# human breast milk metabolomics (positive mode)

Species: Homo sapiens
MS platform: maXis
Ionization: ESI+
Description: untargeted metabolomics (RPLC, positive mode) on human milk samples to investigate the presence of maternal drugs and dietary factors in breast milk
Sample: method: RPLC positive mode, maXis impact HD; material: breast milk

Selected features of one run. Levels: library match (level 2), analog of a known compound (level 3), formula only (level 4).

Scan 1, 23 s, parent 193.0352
strong (>30%): 111.008 [C5H3O3+ (loss of CH6O4)] 139.003
medium (5-30%): 87.007 [C3H3O3+ (loss of C3H6O4)] 112.011 115.002 [C4H3O4+ (loss of C2H6O3)] 129.018 [C5H5O4+ (loss of CH2O2 + H2O)] 136.063
weak (<5%): 68.014 68.996 [C3HO2+ (loss of C3H8O5)] 87.024 88.988 97.028 101.018 105.067 111.036 112.031 129.049 138.065 140.007 143.034 147.101 170.964
ID: Formula C6H8O7, ion [M+H]+. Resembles Citric acid (O=C(O)CC(O)(CC(=O)O)C(=O)O) but not peak for peak; possibly an isomer. Compound class: Organic acids and derivatives / Carboxylic acids and derivatives.

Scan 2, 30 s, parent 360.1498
strong (>30%): 85.029 [C4H5O2+] 91.039 [C3H7O3+] 97.028 [C5H5O2+] 99.045 [C5H7O2+] 115.039 [C5H7O3+] 127.038 [C6H7O3+] 145.050 [C6H9O4+] 163.060 [C6H11O5+ (loss of C6H15NO6)] 191.041
medium (5-30%): 86.033 109.029 [C6H5O2+] 110.033 111.019 128.040 146.054 160.021 170.035 171.001 177.006 201.009 241.947 279.040
ID: C12H26NO11+; most likely C12H22O11 as [M+NH4]+. No structure assigned. Confidence 0.90.

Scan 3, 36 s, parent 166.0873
strong (>30%): 103.055 [C8H7+ (loss of CH5NO2)] 120.081 [C8H10N+ phenylalanine immonium]
medium (5-30%): 91.055 [C7H7+ benzyl/tropylium] 93.070 [C7H9+ from *Cc1ccccc1] 104.058 121.084
weak (<5%): 77.039 79.055 [C6H7+ from *c1ccccc1] 102.047 105.060 107.049 118.065 119.074
ID: C9H11NO2, seen as [M+H]+. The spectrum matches Phenylalanine, NC(Cc1ccccc1)C(=O)O (MSI level 2). Isomers are not excluded. Class: Carboxylic acids and derivatives.

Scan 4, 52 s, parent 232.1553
strong (>30%): 85.029 [C4H5O2+ (loss of C7H17NO2)]
medium (5-30%): 84.079 86.031 129.079 144.102 [C7H14NO2+ (loss of C4H8O2)] 145.103 232.153 [C11H22NO4+ (precursor)]
weak (<5%): 52.047 81.035 84.064 97.028 112.027 116.963 118.941 130.082 144.129 164.985 174.976 185.927 186.939 192.988 204.957
ID: Composition C11H22NO4+; not identified further. Likely class: Fatty Acyls. Confidence 0.99.

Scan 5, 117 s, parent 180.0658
strong (>30%): 105.033 [C7H5O+ (loss of C2H5NO2)]
medium (5-30%): 77.038 [C6H5+ (loss of C3H5NO3)] 77.054 106.037
weak (<5%): 80.068 81.033 [C5H5O+ (loss of C4H5NO2)] 83.984 86.907 128.969 134.940 136.931 136.952 151.013 174.982
ID: Composition C9H10NO3+; not identified further. Confidence 0.99.

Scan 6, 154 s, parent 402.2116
strong (>30%): 145.050 [C6H9O4+] 202.107 [C9H16NO4+]
medium (5-30%): 99.043 [C5H7O2+] 101.028 123.117 [C9H15+] 146.054 203.109 402.212 [C19H32NO8+ (precursor)]
weak (<5%): 65.888 84.084 95.092 102.091 124.119 162.078 164.987 228.125 [C11H18NO4+ (loss of C8H14O4)] 233.066 237.123 243.964 264.110 266.123 292.962
ID: C19H32NO8+; most likely C19H31NO8 as [M+H]+. No structure assigned. Likely class: Carboxylic acids and derivatives. Confidence 0.94.
Candidates for C19H31NO8 [M+H]+, with the chance of each: CC1(C)CC(OC(=O)CCC(=O)O)CC(C)(C)N1CCOC(=O)CCC(=O)O (in silico) (0.22); something else (0.78)

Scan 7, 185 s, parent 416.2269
strong (>30%): 159.065 [C7H11O4+] 216.124 [C10H18NO4+]
medium (5-30%): 99.044 [C5H7O2+] 102.091 [C5H12NO+] 115.039 [C5H7O3+] 123.117 [C9H15+] 217.127 242.138 [C12H20NO4+ (loss of C8H14O4)] 416.226 [C20H34NO8+ (precursor)]
weak (<5%): 81.071 85.082 95.089 124.121 144.065 149.010 156.104 160.069 176.090 177.095 202.106 284.197 298.197
ID: C20H34NO8+; most likely C20H33NO8 as [M+H]+. No structure assigned. Confidence 0.95.
Candidates for C20H33NO8 [M+H]+, with the chance of each: COC(=O)CCC(=O)OCCN1C(C)(C)CC(OC(=O)CCC(=O)O)CC1(C)C (in silico) (0.17); something else (0.83)

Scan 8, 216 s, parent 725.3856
strong (>30%): 229.155
medium (5-30%): 87.054 87.095 101.062 139.089 [C4H12FN2O2+] 150.104 155.051 [C8H8FO2+] 183.148 225.132 227.060 227.100 227.153 230.159 268.144 276.083 296.697 349.216 451.272 488.705 514.232 579.013 643.999
ID: Level 4: C39H46F2N10O2 | [M+H]+.

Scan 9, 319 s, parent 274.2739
strong (>30%): 274.274 [C16H36NO2+ (precursor)]
medium (5-30%): 230.250 [C14H32NO+ (loss of C2H4O)] 256.263 [C16H34NO+ (loss of H2O)]
weak (<5%): 88.076 [C4H10NO+ (loss of C12H26O)] 89.070 102.091 [C5H12NO+ (loss of C11H24O)] 106.086 [C4H12NO2+ (loss of C12H24)] 113.060 116.983 139.037 149.138 167.020 188.080 192.972 200.004 203.143 212.235 232.247 236.163 244.020 250.981 257.271
ID: Composition C16H36NO2+; not identified further. Confidence 0.91.
Candidates, with the chance of each: Lauryldiethanolamine, CCCCCCCCCCCCN(CCO)CCO as [M+H]+ (0.14); Palmitic acid, CCCCCCCCCCCCCCCC(=O)O as [M+NH4]+ (0.11); something else (0.75)

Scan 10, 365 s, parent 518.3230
strong (>30%): 184.074 [C5H15NO4P+]
medium (5-30%): 69.967 86.079 86.097 [C5H12N+] 98.984 [H4O4P+] 104.107 [C5H14NO+] 125.000 [C2H6O4P+] 185.079 186.079 258.110 [C8H21NO6P+] 275.060 276.892 335.258 [C21H35O3+ (loss of C5H14NO4P)] 362.888 395.120 445.069 501.302 [C26H46O7P+ (loss of NH3)] 518.323 [C26H49NO7P+ (precursor)]
weak (<5%): 94.900 287.113 328.086 479.207
ID: Level 3: LPC 18:3 | C26H48NO7P | [M+H]+.

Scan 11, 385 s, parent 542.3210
strong (>30%): 184.074 483.247 [C23H41NaO7P+ (loss of C3H9N)]
medium (5-30%): 83.086 [C6H11+] 86.096 [C5H12N+] 104.107 [C5H14NO+] 109.105 119.084 124.999 146.981 [C2H5NaO4P+] 337.274 484.248 [C22H40NNaO7P+ (loss of C4H10)] 485.248 526.329 527.328 542.324 [C26H50NNaO7P+ (precursor)]
weak (<5%): 93.069 121.102 [C9H13+] 177.008 185.077 376.019 439.215 458.769
ID: Composition C26H50NNaO7P+; not identified further. Likely class: Glycerophospholipids. Confidence 0.97.

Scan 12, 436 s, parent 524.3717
strong (>30%): 184.074 [C5H15NO4P+]
medium (5-30%): 76.023 86.098 [C5H12N+] 88.045 98.984 [H4O4P+] 104.108 [C5H14NO+] 125.001 [C2H6O4P+] 137.106 140.016 158.086 185.078 186.076 220.111 226.070 232.066 238.091 252.998 258.117 277.217 [C18H29O2+] 495.872 507.357 524.366
ID: LPC 18:0, C26H54NO7P, [M+H]+; lysophosphatidylcholine by its class-specific fragments.

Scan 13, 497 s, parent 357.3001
strong (>30%): 93.070 [C7H9+] 95.087 [C7H11+] 107.087 [C8H11+] 109.101 [C8H13+] 121.102 [C9H13+] 123.116 [C9H15+] 135.117 [C10H15+] 149.136 247.243 [C18H31+ (loss of C3H10O4)] 265.252 [C18H33O+ (loss of C3H8O3)] 339.289 [C21H39O3+ (loss of H2O)]
medium (5-30%): 79.055 81.072 97.102 [C7H13+] 111.079 [C7H11O+] 122.105 125.100 127.114 150.140 151.154 179.181 340.294
ID: Tentative: MG 18:1 (C21H40O4, [M+H]+).

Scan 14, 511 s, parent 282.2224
strong (>30%): 134.097 [C9H12N+ (loss of C11H16)] 282.222 [C20H28N+ (precursor)]
medium (5-30%): 93.057 95.086 [C7H11+ (loss of C13H17N)] 97.067 106.066 [C7H8N+ (loss of C13H20)] 115.056 [C9H7+ (loss of C11H21N)] 135.099 145.102 [C11H13+ (loss of C9H15N)] 148.113 [C10H14N+ (loss of C10H14)] 149.026 155.083 156.045 160.119 169.139 170.095 172.107 191.949 210.130 [C15H16N+ (loss of C5H12)] 210.221 211.134 215.894
ID: C20H28N+; most likely C20H27N as [M+H]+. No structure assigned. Confidence 0.91.
Candidates for C20H27N [M+H]+, with the chance of each: DBDPA, CC(C)(C)c1ccc(Nc2ccc(C(C)(C)C)cc2)cc1 (0.47); N-phenyl-4-(2,4,4-trimethylpentan-2-yl)aniline, CC(C)(C)CC(C)(C)c1ccc(Nc2ccccc2)cc1 (0.24); something else (0.29)
